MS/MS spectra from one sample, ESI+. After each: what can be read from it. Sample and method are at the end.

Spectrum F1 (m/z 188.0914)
(55.055, 2.4), (70.066, 11.5) = C4H8N+, (71.069, 8.9), (72.082, 3.6), (82.066, 6.0) = C5H8N+, (83.050, 3.3), (84.045, 4.9) = C4H6NO+, (84.081, 54.1) = C5H10N+, (85.029, 3.3), (86.097, 35.3) = C5H12N+, (111.044, 7.8) = C6H7O2+ (loss of C2H7NO2), (114.055, 6.9) = C5H8NO2+ (loss of C3H6O2), (116.071, 46.1) = C5H10NO2+ (loss of C3H4O2), (117.074, 58.0), (124.076, 4.7) = C7H10NO+ (loss of CH2O2 + H2O), (126.055, 3.1), (128.071, 100.0) = C6H10NO2+ (loss of C2H4O2), (129.102, 10.6), (130.086, 2.8), (142.086, 39.5) = C7H12NO2+ (loss of CH2O2), (170.081, 5.5) = C8H12NO3+ (loss of H2O), (188.091, 82.8) = precursor
-> Ion formula C8H14NO4+; adduct and structure open. Confidence 1.00. Eluted at 2.1 min.

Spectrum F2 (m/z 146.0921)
(55.055, 9.4) = C4H7+ (loss of CH5N3O2), (55.935, 12.4), (60.056, 9.6), (60.082, 18.5) = C3H10N+ (loss of C2H2N2O2), (70.066, 18.8) = C4H8N+ (loss of CH4N2O2), (74.024, 21.0) = C2H4NO2+ (loss of C3H8N2), (74.061, 9.9) = C3H8NO+ (loss of C2H4N2O), (82.066, 19.4), (84.081, 10.8), (86.061, 65.5) = C4H8NO+ (loss of CH4N2O), (87.045, 77.4) = C4H7O2+ (loss of CH5N3), (87.100, 18.1), (100.076, 18.1), (104.071, 18.3) = C4H10NO2+ (loss of CH2N2), (111.056, 10.2) = C5H7N2O+ (loss of H2O + NH3), (119.975, 9.1), (128.071, 41.7), (128.107, 9.0), (129.066, 22.3) = C5H9N2O2+ (loss of NH3), (129.110, 26.9), (130.050, 17.5), (146.092, 100.0) = precursor
-> Likely formula C5H11N3O2 ([M+H]+, ion C5H12N3O2+). Confidence 0.98. Eluted at 2.1 min.
Ranked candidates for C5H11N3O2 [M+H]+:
- 4-guanidinobutanoic acid, NC(N)=NCCCC(=O)O: 0.48
- something else: 0.52

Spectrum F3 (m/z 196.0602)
(57.974, 5.0), (70.066, 16.9), (84.045, 9.9) = C4H6NO+, (84.082, 6.9), (110.024, 17.2) = C5H4NO2+ (loss of C4H6O2), (118.896, 6.0), (128.070, 11.4), (130.087, 6.3), (150.055, 10.8) = C8H8NO2+ (loss of CH2O2), (196.060, 100.0) = precursor
-> Ion formula C9H10NO4+; adduct and structure open. May be an in-source fragment. Confidence 0.98. Eluted at 2.1 min.

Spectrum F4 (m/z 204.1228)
(60.082, 14.7) = C3H10N+, (85.029, 100.0) = C4H5O2+, (138.055, 2.0), (144.102, 3.9), (145.049, 17.7) = C6H9O4+ (loss of C3H9N), (204.123, 64.3) = precursor
-> Ion formula C9H18NO4+; adduct and structure open. Confidence 1.00. Eluted at 2.2 min.

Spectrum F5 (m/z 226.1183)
(56.965, 3.0), (70.066, 3.0) = C4H8N+, (75.902, 1.6), (83.061, 46.9) = C4H7N2+, (116.071, 7.3) = C5H10NO2+, (129.066, 12.4) = C5H9N2O2+ (loss of C5H7NO), (158.996, 3.9), (177.007, 2.8), (180.113, 3.4) = C9H14N3O+ (loss of CH2O2), (190.037, 1.9), (226.118, 100.0) = precursor
-> Likely formula C10H15N3O3 ([M+H]+, ion C10H16N3O3+). Confidence 0.98. Eluted at 2.2 min.
Ranked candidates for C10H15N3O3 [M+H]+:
- NC1=NC(C(=O)N2CCCC2C(=O)O)CC1 (in silico): 0.17
- something else: 0.83

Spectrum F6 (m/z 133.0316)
(53.039, 2.1), (57.034, 3.8), (58.996, 5.2) = C2H3S+ (loss of C3H6O2), (61.011, 53.4) = C2H5S+ (loss of C3H4O2), (74.991, 3.8), (75.027, 4.2) = C3H7S+ (loss of C2H2O2), (77.006, 3.0), (85.011, 4.7) = C4H5S+ (loss of CH4O2), (85.029, 13.3) = C4H5O2+ (loss of CH4S), (87.027, 100.0) = C4H7S+ (loss of CH2O2), (91.022, 3.1), (105.001, 6.7) = C3H5O2S+ (loss of C2H4), (105.037, 6.1) = C4H9OS+ (loss of CO), (133.032, 66.3) = precursor
-> Likely formula C5H8O2S ([M+H]+, ion C5H9O2S+). Confidence 0.93. Eluted at 2.2 min.
Ranked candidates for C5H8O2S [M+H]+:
- 3-methylsulfanyloxolan-2-one, CSC1CCOC1=O: 0.42
- something else: 0.58

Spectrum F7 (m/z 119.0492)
(65.039, 5.6) = C5H5+ (loss of C3H2O), (72.081, 3.5), (73.085, 11.5), (91.055, 100.0) = C7H7+ (loss of CO), (119.049, 72.0) = precursor
-> Ion formula C8H7O+; adduct and structure open. Confidence 0.99. Eluted at 2.3 min.
Ranked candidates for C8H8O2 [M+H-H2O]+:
- Phenylacetic acid, O=C(O)Cc1ccccc1: 0.30
- something else: 0.70

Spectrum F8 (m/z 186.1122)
(82.066, 13.8) = C5H8N+, (98.060, 2.2), (113.964, 3.1), (114.055, 3.5), (126.055, 2.7), (128.071, 100.0) = C6H10NO2+ (loss of C3H6O), (131.974, 3.7), (138.055, 6.7) = C7H8NO2+ (loss of C2H8O), (140.107, 5.3) = C8H14NO+ (loss of CH2O2), (144.065, 3.7), (147.152, 2.0), (186.112, 16.6) = precursor
-> Likely formula C9H15NO3 ([M+H]+, ion C9H16NO3+). Likely class: Carboxylic acids and derivatives. Confidence 0.96. Eluted at 2.4 min.

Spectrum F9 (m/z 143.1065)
(53.055, 6.3), (55.019, 12.5) = C3H3O+ (loss of C5H12O), (55.055, 99.2) = C4H7+ (loss of C4H8O2), (55.935, 8.2), (56.966, 32.4), (72.081, 11.4), (73.029, 9.1) = C3H5O2+ (loss of C5H10), (77.885, 6.7), (81.071, 13.3) = C6H9+ (loss of C2H6O2), (83.086, 71.2) = C6H11+ (loss of C2H4O2), (95.035, 8.6), (97.065, 17.8) = C6H9O+ (loss of C2H6O), (97.084, 29.8), (97.102, 100.0) = C7H13+ (loss of CH2O2), (107.086, 18.0) = C8H11+ (loss of 2 H2O), (114.967, 8.5), (116.966, 9.6), (120.024, 13.7), (125.060, 11.1), (125.096, 38.0) = C8H13O+ (loss of H2O), (132.977, 10.0)
-> Likely formula C8H14O2 ([M+H]+, ion C8H15O2+). Likely class: Lactones. Confidence 0.93. Eluted at 2.4 min.
Ranked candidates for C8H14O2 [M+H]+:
- CCCC1CCCC(=O)O1: 0.35
- gamma-Octanolactone, CCCCC1CCC(=O)O1: 0.16
- something else: 0.49

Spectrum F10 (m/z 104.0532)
(56.050, 46.7) = C3H6N+ (loss of CH4S), (58.066, 17.4) = C3H8N+ (loss of CH2S), (60.082, 8.0) = C3H10N+ (loss of CS), (61.012, 100.0) = C2H5S+ (loss of C2H5N), (62.061, 2.6), (69.034, 9.0), (86.061, 18.4), (87.045, 35.2), (97.008, 4.6)
-> Likely formula C4H9NS ([M+H]+, ion C4H10NS+). Confidence 0.92. Eluted at 2.4 min.
Ranked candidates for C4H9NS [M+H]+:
- CSCCC=N (in silico): 0.17
- 1-(methylsulfanylmethyl)aziridine, CSCN1CC1: 0.10
- N-(methylsulfanylmethyl)ethenamine, C=CNCSC: 0.05
- something else: 0.68

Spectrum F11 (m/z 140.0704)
(53.040, 4.3) = C4H5+ (loss of C3H5NO2), (67.055, 14.3) = C5H7+ (loss of C2H3NO2), (70.943, 5.8), (88.953, 4.9), (94.066, 88.7) = C6H8N+ (loss of CH2O2), (111.968, 12.0), (112.039, 12.9) = C5H6NO2+ (loss of C2H4), (112.076, 57.7) = C6H10NO+ (loss of CO), (116.966, 69.0), (129.979, 10.9), (140.070, 100.0) = precursor
-> Ion formula C7H10NO2+; adduct and structure open. Confidence 0.99. Eluted at 2.5 min.

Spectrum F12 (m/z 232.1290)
(55.055, 7.0) = C4H7+, (72.082, 23.8) = C4H10N+, (86.097, 3.8), (87.056, 43.5) = C3H7N2O+, (98.024, 6.7) = C4H4NO2+, (99.092, 9.8) = C5H11N2+, (110.024, 15.3) = C5H4NO2+, (118.087, 10.2) = C5H12NO2+, (127.087, 56.2) = C6H11N2O+, (141.102, 5.2) = C7H13N2O+ (loss of C2H5NO3), (152.071, 100.0) = C8H10NO2+ (loss of CH8N2O2), (155.082, 6.9) = C7H11N2O2+ (loss of C2H7NO2), (169.097, 5.0) = C8H13N2O2+ (loss of CH5NO2), (173.092, 53.3) = C7H13N2O3+ (loss of C2H5NO), (186.124, 25.8) = C8H16N3O2+ (loss of CH2O2), (194.185, 3.5), (198.076, 78.7), (215.102, 41.7), (232.129, 11.6) = precursor
-> Likely formula C9H17N3O4 ([M+H]+, ion C9H18N3O4+). Likely class: Carboxylic acids and derivatives. Confidence 0.99. Eluted at 2.7 min.
Ranked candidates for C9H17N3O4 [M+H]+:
- Asn-Val, CC(C)C(NC(=O)C(N)CC(N)=O)C(=O)O: 0.32
- something else: 0.68

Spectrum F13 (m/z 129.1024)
(50.925, 2.2), (55.055, 12.5) = C4H7+ (loss of C2H6N2O), (56.014, 4.8) = C2H2NO+ (loss of C4H11N), (58.066, 13.6) = C3H8N+ (loss of C3H5NO), (69.034, 25.1) = C4H5O+ (loss of C2H8N2), (72.081, 100.0) = C4H10N+ (loss of C2H3NO), (73.041, 4.1) = C2H5N2O+ (loss of C4H8), (83.050, 4.6) = C5H7O+ (loss of CH6N2), (83.061, 9.1) = C4H7N2+ (loss of C2H6O), (83.069, 6.5), (83.086, 5.3), (84.045, 30.2) = C4H6NO+ (loss of C2H7N), (84.081, 6.4) = C5H10N+ (loss of CH3NO), (86.061, 31.6) = C4H8NO+ (loss of C2H5N), (101.071, 3.1), (111.044, 3.7), (112.039, 3.4), (118.968, 2.9), (123.965, 3.4), (129.102, 13.9) = precursor
-> Ion formula C6H13N2O+; adduct and structure open. Likely class: Carboxylic acids and derivatives. May be an in-source fragment. Confidence 0.94. Eluted at 2.8 min.

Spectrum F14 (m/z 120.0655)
(56.050, 52.9) = C3H6N+ (loss of CH2O2 + H2O), (57.034, 4.5) = C3H5O+ (loss of CH5NO2), (74.061, 100.0) = C3H8NO+ (loss of CH2O2), (75.045, 3.5), (84.045, 3.8), (102.055, 37.5) = C4H8NO2+ (loss of H2O), (120.066, 10.2) = precursor
-> Likely formula C4H9NO3 ([M+H]+, ion C4H10NO3+). Confidence 1.00. Eluted at 2.8 min.

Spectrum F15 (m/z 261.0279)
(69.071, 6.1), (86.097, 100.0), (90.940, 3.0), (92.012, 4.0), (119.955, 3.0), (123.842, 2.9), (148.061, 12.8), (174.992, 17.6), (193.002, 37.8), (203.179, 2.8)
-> Unknown. Eluted at 2.9 min.

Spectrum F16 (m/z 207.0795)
(56.051, 15.9) = C3H6N+, (56.993, 5.5), (61.011, 8.5) = C2H5S+, (62.015, 5.6), (92.011, 6.4), (96.045, 7.6) = C5H6NO+, (102.055, 15.1) = C4H8NO2+, (104.053, 57.6) = C4H10NS+, (113.071, 70.2) = C5H9N2O+ (loss of C2H6O2S), (133.032, 45.3) = C5H9O2S+ (piece *C(CCSC)C(=O)O), (150.058, 100.0) = C5H12NO2S+ (piece *NC(CCSC)C(=O)O), (159.076, 40.3) = C6H11N2O3+ (loss of CH4S), (161.074, 21.7) = C6H13N2OS+ (loss of CH2O2), (168.839, 6.2), (207.079, 12.5) = precursor
-> Level 2: Glycyl-dl-methionine | C7H14N2O3S | [M+H]+ | CSCCC(NC(=O)CN)C(=O)O. Eluted at 3.0 min.

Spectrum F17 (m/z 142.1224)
(56.943, 2.9), (70.066, 100.0) = C4H8N+ (loss of C4H8O), (72.938, 12.6), (90.948, 14.1), (96.081, 3.4), (108.959, 8.7), (113.964, 30.2), (131.974, 29.6), (142.123, 9.7) = precursor
-> Ion formula C8H16NO+; adduct and structure open. Confidence 0.99. Eluted at 3.1 min.

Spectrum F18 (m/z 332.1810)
(72.082, 100.0) = C4H10N+, (86.953, 5.6), (171.148, 36.0), (199.144, 23.8) = C10H19N2O2+, (229.863, 5.9), (233.114, 9.2) = C9H17N2O5+ (loss of C5H9NO)
-> Likely formula C14H25N3O6 ([M+H]+, ion C14H26N3O6+). Confidence 1.00. Eluted at 3.3 min.
Ranked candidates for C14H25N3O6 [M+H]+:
- Val-Val-Asp, CC(C)C(N)C(=O)NC(C(=O)NC(CC(=O)O)C(=O)O)C(C)C: 0.48
- something else: 0.52

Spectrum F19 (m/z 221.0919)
(127.839, 5.1), (130.065, 22.6) = C9H8N+ (loss of C2H5NO3), (132.044, 18.9) = C8H6NO+ (loss of C3H7NO2), (150.054, 5.4), (157.076, 29.6) = C10H9N2+ (loss of CH2O2 + H2O), (158.060, 46.7) = C10H8NO+ (loss of CH5NO2), (175.086, 100.0) = C10H11N2O+ (loss of CH2O2), (176.070, 6.3) = C10H10NO2+ (loss of CH3NO), (199.804, 6.3), (203.081, 29.4) = C11H11N2O2+ (loss of H2O), (204.065, 9.8), (221.092, 19.8) = precursor
-> Likely formula C11H12N2O3 ([M+H]+, ion C11H13N2O3+). Likely class: Indoles and derivatives. Confidence 0.96. Eluted at 3.4 min.
Ranked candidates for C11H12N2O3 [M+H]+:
- Oxindolylalanine, NC(CC1C(=O)Nc2ccccc21)C(=O)O: 0.57
- O=C(O)C1CC2c3ccccc3NOC2N1: 0.04
- 2-(3-amino-2-oxo-3,4-dihydro-1H-quinolin-4-yl)acetic acid, NC1C(=O)Nc2ccccc2C1CC(=O)O: 0.04
- O=C(O)C1CC2(O)c3ccccc3NC2N1: 0.03
- something else: 0.32

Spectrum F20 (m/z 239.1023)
(105.121, 3.9), (118.885, 4.1), (119.049, 5.2) = C8H7O+, (123.044, 12.1) = C7H7O2+, (136.076, 100.0) = C8H10NO+, (147.043, 9.1) = C9H7O2+ (loss of C2H8N2O2), (165.054, 43.3) = C9H9O3+ (loss of C2H6N2O), (182.081, 55.7) = C9H12NO3+ (loss of C2H3NO), (193.097, 38.1) = C10H13N2O2+ (loss of CH2O2), (239.103, 5.6) = precursor
-> [M+H]+ of C11H14N2O4: Gly-Tyr, NCC(=O)NC(Cc1ccc(O)cc1)C(=O)O, or an isomer much like it. Confidence 0.92. Eluted at 3.4 min.
Ranked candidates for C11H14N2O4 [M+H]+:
- Gly-Tyr, NCC(=O)NC(Cc1ccc(O)cc1)C(=O)O: 0.92
- something else: 0.08

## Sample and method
MS platform: Q Exactive
This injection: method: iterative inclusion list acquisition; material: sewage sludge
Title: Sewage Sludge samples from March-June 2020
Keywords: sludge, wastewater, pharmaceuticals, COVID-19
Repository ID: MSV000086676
